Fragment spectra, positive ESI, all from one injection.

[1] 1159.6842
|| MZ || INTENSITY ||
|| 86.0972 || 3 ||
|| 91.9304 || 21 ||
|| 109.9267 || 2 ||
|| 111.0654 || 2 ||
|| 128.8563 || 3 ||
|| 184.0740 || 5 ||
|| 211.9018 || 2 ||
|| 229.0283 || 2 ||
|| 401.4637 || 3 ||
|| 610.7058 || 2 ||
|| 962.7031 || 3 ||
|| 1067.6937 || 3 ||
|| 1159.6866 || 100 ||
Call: No annotation. Retention 590 s.

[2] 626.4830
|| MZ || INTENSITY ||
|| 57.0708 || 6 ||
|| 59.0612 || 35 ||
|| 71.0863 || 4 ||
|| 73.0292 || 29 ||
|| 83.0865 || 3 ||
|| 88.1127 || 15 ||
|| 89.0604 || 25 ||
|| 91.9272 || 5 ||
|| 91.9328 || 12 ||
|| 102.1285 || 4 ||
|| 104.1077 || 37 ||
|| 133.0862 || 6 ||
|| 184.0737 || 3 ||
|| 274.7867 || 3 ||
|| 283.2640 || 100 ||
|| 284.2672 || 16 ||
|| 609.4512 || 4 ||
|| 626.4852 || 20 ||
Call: Composition C32H68NO10+; not identified further. Class: Fatty Acyls. Retention 306 s.
Assigned peaks: 626.4852 C32H68NO10+ (precursor); 283.2640 C18H35O2+; 133.0862 C6H13O3+; 89.0604 C4H9O2+; 73.0292 C3H5O2+; 71.0863 C5H11+; 57.0708 C4H9+

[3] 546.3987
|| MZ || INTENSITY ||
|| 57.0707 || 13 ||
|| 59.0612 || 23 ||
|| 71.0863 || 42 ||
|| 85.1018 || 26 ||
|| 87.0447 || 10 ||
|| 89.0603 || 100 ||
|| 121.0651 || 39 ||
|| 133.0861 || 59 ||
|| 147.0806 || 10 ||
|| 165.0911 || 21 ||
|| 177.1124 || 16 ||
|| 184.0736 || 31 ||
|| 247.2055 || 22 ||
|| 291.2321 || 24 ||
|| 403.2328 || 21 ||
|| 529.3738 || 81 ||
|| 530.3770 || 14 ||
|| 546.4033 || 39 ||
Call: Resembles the [M+NH4]+ spectrum of Nonoxynol-9 (CCCCCCCCCc1ccc(OCCOCCOCCOCCOCCOCCOCCOCCOCCO)cc1, m/z 634.4525); the precursor differs by -C4H8O2. That gives C29H52O8 ([M+NH4]+). The formula is firmer than the structure. Retention 201 s.
Assigned peaks: 546.4033 C29H56NO8+ (precursor); 529.3738 C29H53O8+ (NH3 lost); 403.2328 C20H35O8+; 291.2321 C19H31O2+; 247.2055 C17H27O+; 165.0911 C10H13O2+; 147.0806 C10H11O+; 121.0651 C8H9O+; 87.0447 C4H7O2+; 85.1018 C6H13+; 71.0863 C5H11+; 57.0707 C4H9+

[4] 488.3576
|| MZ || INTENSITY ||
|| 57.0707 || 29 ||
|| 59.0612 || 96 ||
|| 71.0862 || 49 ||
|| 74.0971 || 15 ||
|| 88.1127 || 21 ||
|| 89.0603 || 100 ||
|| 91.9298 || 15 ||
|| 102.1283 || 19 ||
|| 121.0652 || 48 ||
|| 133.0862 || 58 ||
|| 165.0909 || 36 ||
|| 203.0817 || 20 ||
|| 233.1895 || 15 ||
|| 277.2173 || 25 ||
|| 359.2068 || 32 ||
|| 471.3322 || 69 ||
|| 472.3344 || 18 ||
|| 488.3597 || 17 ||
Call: Composition C26H50NO7+; not identified further. Class: Benzene and substituted derivatives. Retention 182 s.
Assigned peaks: 488.3597 C26H50NO7+ (precursor); 471.3322 C26H47O7+ (NH3 lost); 359.2068 C18H31O7+; 233.1895 C16H25O+; 165.0909 C10H13O2+; 121.0652 C8H9O+; 71.0862 C5H11+; 57.0707 C4H9+

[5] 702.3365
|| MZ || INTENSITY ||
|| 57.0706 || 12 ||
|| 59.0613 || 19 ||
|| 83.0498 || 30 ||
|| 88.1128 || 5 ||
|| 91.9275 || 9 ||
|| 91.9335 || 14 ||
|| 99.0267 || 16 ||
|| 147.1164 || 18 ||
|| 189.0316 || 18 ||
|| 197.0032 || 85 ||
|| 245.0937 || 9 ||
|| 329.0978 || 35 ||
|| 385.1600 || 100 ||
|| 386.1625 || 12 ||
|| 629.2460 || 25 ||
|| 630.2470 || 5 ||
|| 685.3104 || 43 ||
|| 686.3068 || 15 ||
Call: Level 4: C40H46F2N3O6+. Retention 324 s.
Assigned peaks: 686.3068 C39H42F2N3O6+ (CH4 lost); 685.3104 C40H43F2N2O6+ (NH3 lost); 629.2460 C36H35F2N2O6+ (C4H11N lost); 147.1164 C11H15+; 99.0267 C2H5F2O2+; 88.1128 C5H14N+; 83.0498 C5H7O+; 59.0613 C2H7N2+; 57.0706 C4H9+

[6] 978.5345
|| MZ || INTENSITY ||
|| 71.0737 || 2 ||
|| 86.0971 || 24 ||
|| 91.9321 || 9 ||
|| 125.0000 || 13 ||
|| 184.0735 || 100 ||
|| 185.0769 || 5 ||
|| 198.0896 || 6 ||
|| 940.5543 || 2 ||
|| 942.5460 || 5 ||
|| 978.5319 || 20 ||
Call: Unassigned. Retention 649 s.

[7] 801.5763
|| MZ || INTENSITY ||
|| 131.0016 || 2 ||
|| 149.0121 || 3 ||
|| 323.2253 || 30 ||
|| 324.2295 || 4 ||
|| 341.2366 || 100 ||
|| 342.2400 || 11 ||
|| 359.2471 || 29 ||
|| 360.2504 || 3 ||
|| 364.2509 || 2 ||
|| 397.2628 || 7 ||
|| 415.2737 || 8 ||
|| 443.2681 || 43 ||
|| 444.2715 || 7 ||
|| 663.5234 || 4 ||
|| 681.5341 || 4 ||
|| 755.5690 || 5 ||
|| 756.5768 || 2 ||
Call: Unassigned. Retention 395 s.

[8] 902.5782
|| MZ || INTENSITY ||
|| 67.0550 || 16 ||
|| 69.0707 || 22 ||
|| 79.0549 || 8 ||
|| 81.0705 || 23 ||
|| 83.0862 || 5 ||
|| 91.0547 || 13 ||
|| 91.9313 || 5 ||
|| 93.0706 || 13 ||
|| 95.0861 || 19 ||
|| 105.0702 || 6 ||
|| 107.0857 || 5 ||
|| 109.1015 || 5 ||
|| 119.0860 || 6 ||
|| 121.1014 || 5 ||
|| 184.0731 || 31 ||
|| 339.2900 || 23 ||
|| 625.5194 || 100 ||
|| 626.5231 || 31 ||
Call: [M+NH4]+ of PI 38:5, C47H81O13P (rule-based lipid annotation). Retention 618 s.
Assigned peaks: 339.2900 C21H39O3+; 121.1014 C9H13+; 119.0860 C9H11+; 109.1015 C8H13+; 107.0857 C8H11+; 105.0702 C8H9+; 95.0861 C7H11+; 93.0706 C7H9+; 91.0547 C7H7+; 83.0862 C6H11+; 81.0705 C6H9+; 79.0549 C6H7+; 69.0707 C5H9+; 67.0550 C5H7+

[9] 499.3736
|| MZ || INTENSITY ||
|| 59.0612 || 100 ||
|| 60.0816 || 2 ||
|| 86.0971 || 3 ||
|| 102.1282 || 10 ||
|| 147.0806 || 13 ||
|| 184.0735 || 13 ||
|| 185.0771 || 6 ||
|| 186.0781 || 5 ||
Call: Composition C27H51N2O6+; not identified further. Another ion of the same compound would help confirm this. Retention 212 s.
Assigned peaks: 186.0781 C8H12NO4+; 147.0806 C10H11O+; 102.1282 C6H16N+; 59.0612 C2H7N2+

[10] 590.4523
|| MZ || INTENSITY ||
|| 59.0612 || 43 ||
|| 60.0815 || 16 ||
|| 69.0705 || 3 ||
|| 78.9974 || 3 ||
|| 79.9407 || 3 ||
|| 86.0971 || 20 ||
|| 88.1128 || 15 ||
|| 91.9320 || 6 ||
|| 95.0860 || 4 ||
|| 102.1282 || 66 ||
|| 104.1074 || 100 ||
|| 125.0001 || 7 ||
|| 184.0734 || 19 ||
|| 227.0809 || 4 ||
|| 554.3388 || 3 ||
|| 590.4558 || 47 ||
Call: Composition C32H65NO6P+; not identified further. Class: Glycerophospholipids. Retention 450 s.
Assigned peaks: 590.4558 C32H65NO6P+ (precursor); 125.0001 C2H6O4P+; 104.1074 C5H14NO+; 102.1282 C6H16N+; 95.0860 C7H11+; 88.1128 C5H14N+; 86.0971 C5H12N+; 60.0815 C3H10N+

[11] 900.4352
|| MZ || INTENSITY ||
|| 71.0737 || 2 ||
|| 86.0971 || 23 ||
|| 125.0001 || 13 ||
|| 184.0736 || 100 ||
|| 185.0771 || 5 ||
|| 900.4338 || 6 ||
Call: Unknown. Retention 733 s.

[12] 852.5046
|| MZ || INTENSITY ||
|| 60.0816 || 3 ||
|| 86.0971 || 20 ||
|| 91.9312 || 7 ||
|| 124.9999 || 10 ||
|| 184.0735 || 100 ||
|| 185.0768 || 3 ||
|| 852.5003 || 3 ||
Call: No annotation. Retention 685 s.

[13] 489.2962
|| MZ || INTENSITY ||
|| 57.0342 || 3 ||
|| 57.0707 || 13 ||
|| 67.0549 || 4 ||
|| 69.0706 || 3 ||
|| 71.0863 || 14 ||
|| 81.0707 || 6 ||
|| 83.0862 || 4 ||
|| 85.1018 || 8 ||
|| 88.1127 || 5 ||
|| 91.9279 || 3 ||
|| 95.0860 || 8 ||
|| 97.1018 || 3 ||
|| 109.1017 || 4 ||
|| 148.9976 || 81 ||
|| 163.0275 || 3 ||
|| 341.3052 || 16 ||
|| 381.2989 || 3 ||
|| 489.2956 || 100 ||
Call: Likely formula C23H47O7P ([M+Na]+, ion C23H47NaO7P+). Class: Glycerophospholipids. Retention 395 s.
Assigned peaks: 489.2956 C23H47NaO7P+ (precursor); 341.3052 C21H41O3+; 148.9976 C2H7NaO4P+; 109.1017 C8H13+; 97.1018 C7H13+; 95.0860 C7H11+; 85.1018 C6H13+; 83.0862 C6H11+; 81.0707 C6H9+; 71.0863 C5H11+; 67.0549 C5H7+; 57.0707 C4H9+
Candidates for C23H47O7P [M+Na]+, with the chance of each: CCCCCCCCCCCCCCCCCC(=O)OCC(O)COP(=O)(OC)OC (in silico) 13%; CCCCCCCCCCCCCCCCCC(=O)OCC(O)COP(=O)(O)OCC (in silico) 7%; not listed 80%

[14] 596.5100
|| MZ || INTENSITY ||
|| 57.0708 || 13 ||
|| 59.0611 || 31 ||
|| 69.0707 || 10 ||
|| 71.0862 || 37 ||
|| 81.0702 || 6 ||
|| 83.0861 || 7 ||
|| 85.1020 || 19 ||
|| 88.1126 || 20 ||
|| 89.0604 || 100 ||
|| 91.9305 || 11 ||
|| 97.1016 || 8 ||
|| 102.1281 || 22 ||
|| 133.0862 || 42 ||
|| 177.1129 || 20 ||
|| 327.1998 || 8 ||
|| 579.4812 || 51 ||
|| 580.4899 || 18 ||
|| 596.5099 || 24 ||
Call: Composition C32H70NO8+; not identified further. Class: Organooxygen compounds. Retention 462 s.
Assigned peaks: 596.5099 C32H70NO8+ (precursor); 579.4812 C32H67O8+ (NH3 lost); 97.1016 C7H13+; 85.1020 C6H13+; 83.0861 C6H11+; 81.0702 C6H9+; 71.0862 C5H11+; 69.0707 C5H9+; 57.0708 C4H9+

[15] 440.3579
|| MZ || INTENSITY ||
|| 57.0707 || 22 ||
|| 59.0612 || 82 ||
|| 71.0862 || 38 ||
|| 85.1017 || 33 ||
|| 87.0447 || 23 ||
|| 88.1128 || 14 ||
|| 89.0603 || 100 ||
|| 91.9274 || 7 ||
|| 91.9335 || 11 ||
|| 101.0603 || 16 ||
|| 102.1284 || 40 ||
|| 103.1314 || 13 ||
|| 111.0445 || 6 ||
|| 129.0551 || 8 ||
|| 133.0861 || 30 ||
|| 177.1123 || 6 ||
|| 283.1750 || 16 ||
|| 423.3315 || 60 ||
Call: Composition C22H50NO7+; not identified further. Class: Organooxygen compounds. Retention 181 s.
Assigned peaks: 423.3315 C22H47O7+ (NH3 lost); 283.1750 C12H27O7+; 177.1123 C8H17O4+; 133.0861 C6H13O3+; 129.0551 C6H9O3+; 111.0445 C6H7O2+; 101.0603 C5H9O2+; 89.0603 C4H9O2+; 87.0447 C4H7O2+; 85.1017 C6H13+; 71.0862 C5H11+; 57.0707 C4H9+

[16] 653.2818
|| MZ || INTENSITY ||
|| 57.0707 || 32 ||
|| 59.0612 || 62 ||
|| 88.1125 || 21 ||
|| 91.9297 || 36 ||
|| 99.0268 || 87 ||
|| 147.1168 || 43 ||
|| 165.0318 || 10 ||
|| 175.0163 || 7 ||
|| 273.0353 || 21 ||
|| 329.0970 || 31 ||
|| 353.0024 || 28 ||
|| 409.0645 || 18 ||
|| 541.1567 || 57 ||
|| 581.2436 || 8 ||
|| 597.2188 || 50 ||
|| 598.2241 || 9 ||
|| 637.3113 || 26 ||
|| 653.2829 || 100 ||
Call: Level 4: C36H40F3N2O6+. Retention 308 s.
Assigned peaks: 653.2829 C36H40F3N2O6+ (precursor); 597.2188 C32H32F3N2O6+ (C4H8 lost); 581.2436 C36H32F3N2O2+ (H8O4 lost); 541.1567 C28H24F3N2O6+; 165.0318 C4H6FN2O4+; 147.1168 C11H15+; 99.0268 C2H5F2O2+; 88.1125 C5H14N+; 59.0612 C2H7N2+; 57.0707 C4H9+

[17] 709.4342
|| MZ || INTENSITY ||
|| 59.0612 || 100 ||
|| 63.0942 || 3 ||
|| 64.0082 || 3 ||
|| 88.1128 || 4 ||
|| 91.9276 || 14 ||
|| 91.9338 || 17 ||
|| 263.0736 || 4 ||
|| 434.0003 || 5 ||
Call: No confident match or formula. Retention 486 s.

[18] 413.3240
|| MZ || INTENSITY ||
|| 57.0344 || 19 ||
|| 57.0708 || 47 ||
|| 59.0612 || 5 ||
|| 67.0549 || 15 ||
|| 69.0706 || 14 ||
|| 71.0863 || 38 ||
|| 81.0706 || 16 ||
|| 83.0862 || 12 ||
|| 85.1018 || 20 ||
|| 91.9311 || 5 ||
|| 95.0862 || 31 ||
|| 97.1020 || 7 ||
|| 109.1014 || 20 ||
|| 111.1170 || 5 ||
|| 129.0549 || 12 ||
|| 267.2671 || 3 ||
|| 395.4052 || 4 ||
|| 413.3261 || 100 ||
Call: Composition C24H45O5+; not identified further. Retention 400 s.
Assigned peaks: 413.3261 C24H45O5+ (precursor); 129.0549 C6H9O3+; 111.1170 C8H15+; 109.1014 C8H13+; 97.1020 C7H13+; 95.0862 C7H11+; 85.1018 C6H13+; 83.0862 C6H11+; 81.0706 C6H9+; 71.0863 C5H11+; 69.0706 C5H9+; 67.0549 C5H7+; 57.0708 C4H9+; 57.0344 C3H5O+

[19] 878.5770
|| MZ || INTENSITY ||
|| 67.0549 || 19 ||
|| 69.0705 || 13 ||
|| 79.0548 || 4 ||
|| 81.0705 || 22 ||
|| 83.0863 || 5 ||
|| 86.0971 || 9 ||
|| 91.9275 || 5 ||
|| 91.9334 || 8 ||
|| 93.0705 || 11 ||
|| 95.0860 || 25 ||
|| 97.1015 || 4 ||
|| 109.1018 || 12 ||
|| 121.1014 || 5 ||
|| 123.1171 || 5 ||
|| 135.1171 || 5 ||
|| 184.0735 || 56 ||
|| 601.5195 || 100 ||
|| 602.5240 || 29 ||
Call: [M+NH4]+ of PI 36:3, C45H81O13P (rule-based lipid annotation). Retention 636 s.
Assigned peaks: 601.5195 C39H69O4+; 135.1171 C10H15+; 123.1171 C9H15+; 121.1014 C9H13+; 109.1018 C8H13+; 95.0860 C7H11+; 93.0705 C7H9+; 83.0863 C6H11+; 81.0705 C6H9+; 69.0705 C5H9+; 67.0549 C5H7+

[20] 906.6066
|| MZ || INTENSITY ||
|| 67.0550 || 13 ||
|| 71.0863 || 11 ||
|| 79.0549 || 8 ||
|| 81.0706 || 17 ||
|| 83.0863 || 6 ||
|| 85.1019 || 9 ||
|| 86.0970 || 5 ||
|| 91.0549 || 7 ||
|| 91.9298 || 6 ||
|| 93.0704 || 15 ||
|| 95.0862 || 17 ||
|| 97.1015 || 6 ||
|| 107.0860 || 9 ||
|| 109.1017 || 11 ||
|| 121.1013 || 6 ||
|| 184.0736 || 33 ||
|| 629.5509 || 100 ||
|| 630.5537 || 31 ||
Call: Level 3: PI 38:3 | C47H85O13P | [M+NH4]+. Retention 744 s.
Assigned peaks: 629.5509 C41H73O4+; 121.1013 C9H13+; 109.1017 C8H13+; 107.0860 C8H11+; 97.1015 C7H13+; 95.0862 C7H11+; 93.0704 C7H9+; 91.0549 C7H7+; 85.1019 C6H13+; 83.0863 C6H11+; 81.0706 C6H9+; 79.0549 C6H7+; 71.0863 C5H11+; 67.0550 C5H7+

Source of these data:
Organism: Homo sapiens
Instrument: Q-Exactive
Preparation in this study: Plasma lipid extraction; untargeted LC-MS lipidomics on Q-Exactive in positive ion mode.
Method: positive mode LC-MS, Q-Exactive
Clinical group: normal control
Material: plasma
Study: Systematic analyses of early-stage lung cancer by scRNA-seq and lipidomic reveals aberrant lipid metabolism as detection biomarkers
